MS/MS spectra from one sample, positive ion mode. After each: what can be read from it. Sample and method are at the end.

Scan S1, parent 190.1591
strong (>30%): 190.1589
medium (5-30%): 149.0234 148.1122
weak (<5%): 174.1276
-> Ion formula C13H20N+; adduct and structure open. Estimated probability 1.00. It comes off at 556 s.
Annotated peaks: 190.1589 C13H20N+ (precursor); 174.1276 C12H16N+ (CH4 lost); 148.1122 C10H14N+ (C3H6 lost)
Chance of each structure for C13H19N [M+H]+: 0.04 3,3-dimethyl-6-propan-2-yl-1,2-dihydroindole, CC(C)c1ccc2c(c1)NCC2(C)C; 0.04 2-methyl-8-propan-2-yl-1,2,3,4-tetrahydroquinoline, CC1CCc2cccc(C(C)C)c2N1; 0.04 3,3-dimethyl-7-propan-2-yl-1,2-dihydroindole, CC(C)c1cccc2c1NCC2(C)C; 0.88 none of these

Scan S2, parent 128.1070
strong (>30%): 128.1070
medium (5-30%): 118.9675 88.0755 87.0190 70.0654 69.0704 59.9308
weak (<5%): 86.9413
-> Ion formula C7H14NO+; adduct and structure open. Estimated probability 0.99. It comes off at 554 s.
Annotated peaks: 128.1070 C7H14NO+ (precursor); 88.0755 C4H10NO+ (C3H4 lost); 70.0654 C4H8N+ (C3H6O lost); 69.0704 C5H9+ (C2H5NO lost)
Chance of each structure for C7H13NO [M+H]+: 0.13 1-acetylpiperidine, CC(=O)N1CCCCC1; 0.87 none of these

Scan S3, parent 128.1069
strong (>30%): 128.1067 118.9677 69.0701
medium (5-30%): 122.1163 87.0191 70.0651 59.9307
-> Ion formula C7H14NO+; adduct and structure open. Estimated probability 0.99. It comes off at 597 s.
Annotated peaks: 128.1067 C7H14NO+ (precursor); 70.0651 C4H8N+ (C3H6O lost); 69.0701 C5H9+ (C2H5NO lost)
Chance of each structure for C7H13NO [M+H]+: 0.13 1-acetylpiperidine, CC(=O)N1CCCCC1; 0.87 none of these

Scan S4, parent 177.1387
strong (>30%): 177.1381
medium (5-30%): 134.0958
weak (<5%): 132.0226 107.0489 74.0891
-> C11H17N2+; most likely C11H16N2 as [M+H]+. No structure assigned. Estimated probability 0.90. It comes off at 605 s.
Annotated peaks: 177.1381 C11H17N2+ (precursor); 134.0958 C9H12N+ (C2H5N lost)
Chance of each structure for C11H16N2 [M+H]+: 0.18 1-(3-Methylphenyl)piperazine, Cc1cccc(N2CCNCC2)c1; 0.04 Ortho-Methylphenylpiperazine, Cc1ccccc1N1CCNCC1; 0.78 none of these

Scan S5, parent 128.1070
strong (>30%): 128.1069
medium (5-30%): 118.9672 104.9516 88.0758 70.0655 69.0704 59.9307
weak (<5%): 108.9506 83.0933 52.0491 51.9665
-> Ion formula C7H14NO+; adduct and structure open. Estimated probability 0.99. It comes off at 564 s.
Annotated peaks: 128.1069 C7H14NO+ (precursor); 88.0758 C4H10NO+ (C3H4 lost); 70.0655 C4H8N+ (C3H6O lost); 69.0704 C5H9+ (C2H5NO lost)
Chance of each structure for C7H13NO [M+H]+: 0.13 1-acetylpiperidine, CC(=O)N1CCCCC1; 0.87 none of these

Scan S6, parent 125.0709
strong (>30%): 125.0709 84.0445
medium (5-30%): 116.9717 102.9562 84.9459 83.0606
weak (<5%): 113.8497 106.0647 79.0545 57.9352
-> Ion formula C6H9N2O+; adduct and structure open. Estimated probability 0.99. It comes off at 563 s.
Annotated peaks: 125.0709 C6H9N2O+ (precursor); 84.0445 C4H6NO+ (C2H3N lost); 83.0606 C4H7N2+ (C2H2O lost)

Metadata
Mass spectrometer: Q Exactive
Sample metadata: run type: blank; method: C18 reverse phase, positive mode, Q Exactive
Title: CMI - SEED - Cecum Metabolomics
Keywords: rat, cecum, SEED, CMI
Repository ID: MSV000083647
